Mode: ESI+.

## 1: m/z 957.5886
{104.1110  21 | 105.1142  2 | 431.2156  12 | 432.2165  2 | 468.3008  4 | 490.2883  100 "C22H46NNaO7P+" | 491.2909  25 | 492.2957  5 | 957.5917  16 "C44H92N2NaO14P2+ (precursor)"}
Annotation: Ion formula C44H92N2NaO14P2+; adduct and structure open. Class: Glycerophospholipids. RT = 6.0 min

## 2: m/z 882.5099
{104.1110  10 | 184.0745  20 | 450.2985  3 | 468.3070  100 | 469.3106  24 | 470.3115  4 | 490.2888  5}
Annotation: Unknown. RT = 6.0 min

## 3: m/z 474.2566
{95.0892  3 | 97.1069  4 | 120.9703  6 | 135.1186  4 | 176.9925  5 "C3H7NaO5P+" | 190.9603  4 | 195.0022  32 "C3H9NaO6P+" | 311.2566  50 "C19H35O3+" | 312.2571  18 | 333.2338  5 | 351.2486  11 "C19H36NaO4+" | 352.2482  4 | 413.2057  16 "C19H35NaO6P+ (loss of C2H7NO)" | 429.1665  3 | 431.2145  100 "C19H37NaO7P+ (loss of C2H5N)" | 432.2164  17 | 447.1804  5 | 474.2544  4 "C21H42NNaO7P+ (precursor)"}
Annotation: Ion formula C21H42NNaO7P+; adduct and structure open. Class: Glycerophospholipids. RT = 6.1 min

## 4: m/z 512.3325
{86.1037  6 | 104.1115  60 | 114.0753  6 | 121.1090  6 | 135.1180  9 | 137.0562  7 | 146.9832  30 "C4H4O4P+" | 184.0742  100 | 185.0772  14 | 199.0437  6 | 219.2149  6 | 246.9176  6 | 274.0350  6 | 311.2593  29 "C22H33N+•" | 329.2639  6 | 455.2242  7 | 457.2299  59 | 512.3348  7 "C24H51NO8P+ (precursor)"}
Annotation: Ion formula C24H51NO8P+; adduct and structure open. Class: Glycerophospholipids. RT = 6.1 min

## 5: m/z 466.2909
{95.0917  6 | 97.1049  4 | 104.1124  42 | 121.1069  5 | 135.1173  9 "C10H15+" | 137.0023  5 | 155.0144  6 | 163.1468  7 "C12H19+" | 172.9516  7 | 181.0323  4 | 184.0743  45 | 233.2283  9 | 251.2388  5 | 294.2807  22 | 295.9831  4 | 325.2713  100 "C20H37O3+" | 326.2789  21 | 327.2783  5}
Annotation: Ion formula C22H45NO7P+; adduct and structure open. Class: Glycerophospholipids. RT = 6.4 min

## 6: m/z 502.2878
{120.9695  8 | 145.9983  4 | 176.9928  8 "C3H7NaO5P+" | 184.0743  7 | 185.0768  5 | 186.0800  7 | 195.0027  28 "C3H9NaO6P+" | 339.2857  41 "C19H40NaO3+" | 340.2914  11 | 379.2789  8 "C21H40NaO4+" | 380.2865  3 | 441.2335  16 | 442.2344  3 | 459.2456  100 "C21H41NaO7P+ (loss of C2H5N)" | 460.2508  16 | 461.2517  4 | 475.2187  4 | 502.2848  6 "C23H46NNaO7P+ (precursor)"}
Annotation: Likely formula C23H46NO7P ([M+Na]+, ion C23H46NNaO7P+). Class: Glycerophospholipids. RT = 6.7 min

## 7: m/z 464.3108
{95.0907  2 | 98.9884  5 | 155.0123  7 | 292.2982  100 "C20H38N+" | 293.3008  23 | 310.3093  27 "C20H40NO+" | 311.3095  5 | 327.2893  2 | 390.2729  3 | 446.3036  3 | 464.3105  3 "C23H47NO6P+ (precursor)"}
Annotation: Ion formula C23H47NO6P+; adduct and structure open. Class: Glycerophospholipids. RT = 6.8 min

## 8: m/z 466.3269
{84.0861  2 | 98.9876  3 | 155.0126  9 | 294.3134  100 "C20H40N+" | 295.3165  18 | 296.3196  2 | 312.3246  16 "C20H42NO+" | 313.3297  5 | 392.2886  3 | 466.3261  3 "C23H49NO6P+ (precursor)"}
Annotation: Ion formula C23H49NO6P+; adduct and structure open. Class: Glycerophospholipids. RT = 7.3 min

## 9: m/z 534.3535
{81.0762  6 | 83.0941  5 | 95.0878  5 | 98.9877  9 | 109.1025  8 | 121.1021  10 | 125.1009  7 | 135.1153  5 | 173.0185  10 | 184.0751  46 | 207.1712  6 | 216.0584  7 | 219.2103  7 "C16H27+" | 319.2992  12 "C22H39O+" | 362.3394  28 "C24H44NO+" | 393.3344  100 "C25H45O3+" | 394.3384  29 | 395.3496  12 "C25H47O3+"}
Annotation: Ion formula C27H53NO7P+; adduct and structure open. Class: Glycerophospholipids. RT = 7.5 min

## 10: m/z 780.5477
{184.0732  37 | 401.2636  100 "C18H42O7P+" | 402.2657  26 | 403.2697  4}
Annotation: Likely formula C44H78NO8P ([M+H]+, ion C44H79NO8P+). Class: Glycerophospholipids. RT = 7.8 min

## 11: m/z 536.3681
{85.1038  3 | 95.0910  7 | 97.1071  4 | 98.9882  5 | 109.1048  11 | 121.1051  6 | 123.1212  7 | 138.1395  3 | 155.0117  12 | 173.0208  11 "C3H10O6P+" | 184.0757  8 | 195.0022  4 | 216.0648  6 | 364.3560  24 "C24H46NO+" | 365.3573  7 | 395.3492  100 "C25H47O3+" | 396.3538  26 | 397.3575  5}
Annotation: Ion formula C27H55NO7P+; adduct and structure open. Class: Glycerophospholipids. RT = 7.9 min

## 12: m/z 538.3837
{98.9904  10 | 109.1037  10 | 110.1079  5 | 111.1223  8 | 137.0575  5 | 142.0338  5 | 155.0165  10 | 173.0220  10 | 193.0822  6 | 198.0606  7 | 201.1994  5 | 216.0640  4 | 223.1152  5 | 366.3734  13 "C24H48NO+" | 397.3660  100 "C25H49O3+" | 398.3747  35 | 399.3781  6 | 481.2521  6}
Annotation: [M+H]+ of LPE 22:0, C27H56NO7P (rule-based lipid annotation). RT = 8.6 min

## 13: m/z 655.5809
{337.2701  13 | 338.2736  4 | 339.2852  100 "C19H40NaO3+" | 340.2891  20 | 341.2928  2 | 351.2256  2}
Annotation: Ion formula C38H80NaO6+; adduct and structure open. RT = 8.7 min

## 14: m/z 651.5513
{337.2700  63 "C19H38NaO3+" | 338.2738  11 | 339.2855  100 "C19H40NaO3+" | 340.2888  9}
Annotation: Ion formula C38H76NaO6+; adduct and structure open. Class: Fatty Acyls. RT = 8.7 min

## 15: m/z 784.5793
{146.9837  21 "C4H4O4P+" | 184.0743  100 | 185.0768  5 | 453.2317  2 | 579.5336  4 "C37H71O4+" | 601.5140  8 | 602.5175  3 | 722.4797  2 | 723.4855  2 | 725.5071  9 "C41H74O8P+ (loss of C3H9N)" | 726.5079  3 | 781.5530  4 | 782.5706  6 | 784.5803  14 "C44H83NO8P+ (precursor)"}
Annotation: Lipid PC 36:3 (C44H82NO8P, [M+H]+); chains and positions are not fixed. RT = 8.8 min

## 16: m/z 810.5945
{146.9836  100 "C4H4O4P+" | 184.0741  73 | 605.5552  11 | 623.4882  8 | 625.5153  13 | 626.5853  10 | 627.5289  44 "C39H72NaO4+" | 628.5370  16 "C35H76NNaO4P+" | 629.4763  7 | 748.4836  7 | 749.5113  9 | 750.5729  17 "C42H82NNaO6P+ (loss of C2H4O2)" | 751.5256  36 "C41H77NaO8P+ (loss of C3H9N)" | 752.5240  17 | 806.5659  7 | 807.5582  9 | 808.5809  13 | 810.5970  62 "C44H86NNaO8P+ (precursor)"}
Annotation: Ion formula C44H86NNaO8P+; adduct and structure open. Class: Glycerophospholipids. RT = 8.9 min

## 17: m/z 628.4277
{86.1025  5 | 104.1112  57 | 146.9841  20 "C4H4O4P+" | 176.9937  2 | 181.0828  2 | 327.2261  9 | 423.3815  12 | 424.3887  3 | 525.3376  3 | 569.3564  100 "C29H55NaO7P+ (loss of C3H9N)" | 570.3601  29 | 571.3572  10 | 628.4360  14 "C32H64NNaO7P+ (precursor)"}
Annotation: Lipid LPC 24:1 (C32H64NO7P, [M+Na]+); chains and positions are not fixed. RT = 8.9 min

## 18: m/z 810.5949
{86.1003  6 | 146.9835  46 "C4H4O4P+" | 184.0747  100 | 185.0760  9 | 605.5497  5 "C39H73O4+" | 606.5504  5 | 623.4941  4 | 625.5167  8 | 626.5208  5 "C35H74NNaO4P+" | 627.5311  18 | 628.5389  6 | 748.4890  4 | 751.5247  21 "C41H77NaO8P+ (loss of C3H9N)" | 752.5316  12 | 806.5583  6 | 807.5714  5 | 808.5763  13 | 810.5980  35 "C44H86NNaO8P+ (precursor)"}
Annotation: Ion formula C44H86NNaO8P+; adduct and structure open. Class: Glycerophospholipids. RT = 9.4 min

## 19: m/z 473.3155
{135.0027  7 | 173.0379  7 | 181.0886  6 | 195.1385  7 | 200.9546  4 | 249.0689  44 | 250.0720  7 | 305.1282  83 "C17H22O3P+" | 306.1338  21 | 308.1630  5 | 341.3026  12 | 347.1756  8 "C20H28O3P+" | 361.1900  100 "C21H30O3P+" | 362.1970  11 | 363.1922  6 | 381.3033  5 | 417.2504  8 | 418.2594  7}
Annotation: Likely formula C29H45O3P ([M+H]+, ion C29H46O3P+). Class: Benzene and substituted derivatives. RT = 9.6 min.
Chance of each structure for C29H45O3P [M+H]+: 0.25 CC(C)(C)c1ccc(OP(C)(=O)Oc2ccc(C(C)(C)C)cc2C(C)(C)C)c(C(C)(C)C)c1; 0.14 bis(2,4-ditert-butylphenyl) methyl phosphite, COP(Oc1ccc(C(C)(C)C)cc1C(C)(C)C)Oc1ccc(C(C)(C)C)cc1C(C)(C)C; 0.11 Cc1cc(C(C)(C)C)c(OP(O)Oc2ccc(C(C)(C)C)cc2C(C)(C)C)c(C(C)(C)C)c1; 0.50 other

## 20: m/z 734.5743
{184.0726  5 | 252.2684  6 "C17H34N+" | 264.2673  17 "C18H34N+" | 265.2499  9 | 272.2574  11 "C16H34NO2+" | 282.2766  68 | 283.2790  18 | 300.2893  22 "C18H38NO2+" | 314.2666  4 | 318.3001  7 "C18H40NO3+" | 506.4919  4 | 536.5020  18 "C34H66NO3+" | 537.5023  8 "C38H65O+" | 554.5111  100 "C34H68NO4+" | 555.5152  31 | 556.5173  8 | 572.5208  40 "C34H70NO5+" | 573.5256  17}
Annotation: Likely formula C40H79NO10 ([M+H]+, ion C40H80NO10+). Class: Sphingolipids. RT = 9.8 min

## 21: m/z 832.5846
{103.0778  5 | 133.0904  13 | 137.1016  6 | 146.9880  10 | 147.0512  9 | 177.1159  7 | 184.0725  100 | 203.1681  7 | 205.1446  5 | 247.1858  6 | 359.1870  5 | 449.3529  6 | 459.3021  5 "C28H44O3P+" | 480.2982  5 | 511.2780  5 "C27H44O7P+" | 670.6530  5 | 830.5464  6 | 832.5931  6}
Annotation: Lipid: PC 40:7 (C48H82NO8P, [M+H]+). RT = 9.9 min

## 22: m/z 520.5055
{252.2634  10 | 253.2706  3 | 256.2559  2 | 264.2662  100 | 265.2704  19 | 282.2768  10 "C18H36NO+" | 283.2805  3 | 481.2776  2}
Annotation: Cer 18:1;O2/16:0, C34H67NO3, [M+H-H2O]+; ceramide by its class-specific fragments. Double-bond positions are not determined. RT = 12.0 min

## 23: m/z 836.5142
{167.9796  11 | 182.0949  7 "C13H12N+" | 184.0731  22 | 197.0969  5 | 223.1536  6 "C10H23O5+" | 226.9604  6 | 373.2078  8 | 396.1987  6 | 419.1937  6 | 425.2113  7 "C29H29O3+" | 439.2213  6 "C23H36O6P+" | 481.2694  10 "C26H42O6P+" | 489.1994  5 | 625.5405  6 | 768.4984  9 | 777.6130  6 | 804.5424  7 | 836.5174  100 "C49H75NO8P+ (precursor)"}
Annotation: The ion is best explained as C49H75NO8P+. RT = 13.1 min

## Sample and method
Organism: Mus musculus
Instrument: maXis 4G
Study design: Mice were gavaged with vehicle or bile acids (glycocholic, taurocholic, a mix of novel phenylalanocholic, leucocholic and tyrosocholic acids, and PLT). Feces, blood and gut and liver tissues were sampled to follow bile acid metabolism and distribution.
Run details: material: colon; treatment: glycocholic acid gavage; extract: methanol-water (7:3)
Data set: Bile acids gavage experiment
Accession: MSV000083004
